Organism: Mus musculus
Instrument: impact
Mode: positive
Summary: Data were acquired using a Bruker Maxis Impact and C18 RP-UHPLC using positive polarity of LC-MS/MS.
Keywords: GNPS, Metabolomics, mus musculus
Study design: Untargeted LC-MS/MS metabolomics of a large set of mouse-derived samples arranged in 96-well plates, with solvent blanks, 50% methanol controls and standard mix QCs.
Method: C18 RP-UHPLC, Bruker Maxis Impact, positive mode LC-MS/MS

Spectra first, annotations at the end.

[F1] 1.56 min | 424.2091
343.2088 10
261.1445 6 C11H21N2O5+
255.1441 11 C10H23O7+
249.1580 23 C14H21N2O2+
191.1176 5 C11H15N2O+
148.0595 8 C5H10NO4+
137.0797 8
136.0752 100 C8H10NO+
121.0826 8
120.0806 35
[F2] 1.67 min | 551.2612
277.1369 15
276.1341 80 C14H18N3O3+
258.1246 4
230.1271 7 C13H16N3O+
206.0998 14
205.0965 100 C11H13N2O2+
189.0738 9
188.0704 83 C11H10NO2+
146.0597 3
132.0805 3
[F3] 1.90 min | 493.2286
346.1754 12 C18H24N3O4+
249.1107 42
245.1268 38
221.1283 22 C12H17N2O2+
218.1367 33
217.1333 100 C13H17N2O+
176.1080 13 C11H14NO+
148.0590 23
120.0813 43
70.0663 16 C4H8N+
[F4] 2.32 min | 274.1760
256.1656 75 C12H22N3O3+ (loss of H2O)
197.1300 73 C10H17N2O2+ (loss of C2H7NO2)
196.1430 74 C10H18N3O+ (loss of C2H6O3)
146.1164 85 C7H16NO2+
141.0644 14 C6H9N2O2+
129.0657 14 C5H9N2O2+
101.0723 15 C4H9N2O+
86.0964 76 C5H12N+
84.0446 100 C4H6NO+
83.0603 60 C4H7N2+
[F5] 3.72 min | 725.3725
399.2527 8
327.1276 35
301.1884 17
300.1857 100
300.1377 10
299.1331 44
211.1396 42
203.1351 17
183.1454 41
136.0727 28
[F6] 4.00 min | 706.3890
704.2839 53
557.3353 41
470.3052 63
344.1603 56 C23H22NO2+
339.2182 37
260.1824 52
243.1557 35
201.1102 75 C11H15F2O+
173.1197 73 C7H14FN4+
129.0952 100
[F7] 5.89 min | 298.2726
281.2656 12
280.2615 100 C18H34NO+ (loss of H2O)
262.2531 29 C18H32N+ (loss of 2 H2O)
250.2516 39 C17H32N+ (loss of CH4O2)
119.0853 11 C9H11+
95.0844 15 C7H11+
94.0646 10 C6H8N+
93.0702 11 C7H9+
91.0554 16 C7H7+
82.0666 16 C5H8N+
[F8] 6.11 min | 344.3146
309.2926 20
308.2935 100 C20H38NO+ (loss of 2 H2O)
306.2799 31
291.2799 7
290.2841 18 C20H36N+ (loss of 3 H2O)
288.2648 29
279.2834 11
278.2830 47 C19H36N+ (loss of CH6O3)
276.2653 8 C19H34N+ (loss of CH8O3)
212.2365 7 C14H30N+
[F9] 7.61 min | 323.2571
277.2153 48 C18H29O2+ (loss of C2H6O)
249.2208 100 C17H29O+ (loss of C3H6O2)
231.2090 32 C17H27+ (loss of C3H8O3)
193.1583 47 C13H21O+
179.1426 42 C12H19O+
161.1299 17
123.1166 39 C9H15+
109.0641 18 C7H9O+
107.0850 19 C8H11+
81.0702 15 C6H9+

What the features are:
F1 (424.2091): C20H30N3O7+; most likely C20H29N3O7 as [M+H]+. No structure assigned.
Ranked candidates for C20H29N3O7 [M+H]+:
  Tyr-Leu-Glu, CC(C)CC(NC(=O)C(N)Cc1ccc(O)cc1)C(=O)NC(CCC(=O)O)C(=O)O, p=49%
  Tyr-Ile-Glu, CCC(C)C(NC(=O)C(N)Cc1ccc(O)cc1)C(=O)NC(CCC(=O)O)C(=O)O, p=5%
  something else, p=46%
F2 (551.2612): Composition C28H35N6O6+; not identified further. Likely class: Carboxylic acids and derivatives.
F3 (493.2286): C23H33N4O8+; most likely C23H32N4O8 as [M+H]+. No structure assigned. Likely class: Polypeptides.
Ranked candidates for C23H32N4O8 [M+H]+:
  CC(O)C(NC(=O)C(Cc1ccccc1)NC(=O)C1CCCN1)C(=O)NC(CCC(=O)O)C(=O)O (in silico), p=20%
  something else, p=80%
F4 (274.1760): C12H24N3O4+; most likely C12H23N3O4 as [M+H]+. No structure assigned. Likely class: Carboxylic acids and derivatives.
Ranked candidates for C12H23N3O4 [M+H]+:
  COC(=O)C(CC(C)C)NC(=O)C(N)CCC(N)=O (in silico), p=18%
  something else, p=82%
F5 (725.3725): C40H47F2N8O3+ fits the precursor and fragments; [M+H]+ of C40H46F2N8O3. Structure not assigned.
F6 (706.3890): C43H50F2N5O2+ fits the precursor and fragments; [M+H]+ of C43H49F2N5O2. Structure not assigned.
F7 (298.2726): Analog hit: SPB 17:1;O2 | [M+H]+ | delta +12.0000 | +C. Likely C18H35NO2, observed as [M+H]+. The scaffold is a hypothesis.
F8 (344.3146): C20H42NO3+; most likely C20H41NO3 as [M+H]+. No structure assigned.
F9 (323.2571): C20H35O3+; most likely C20H34O3 as [M+H]+. No structure assigned.
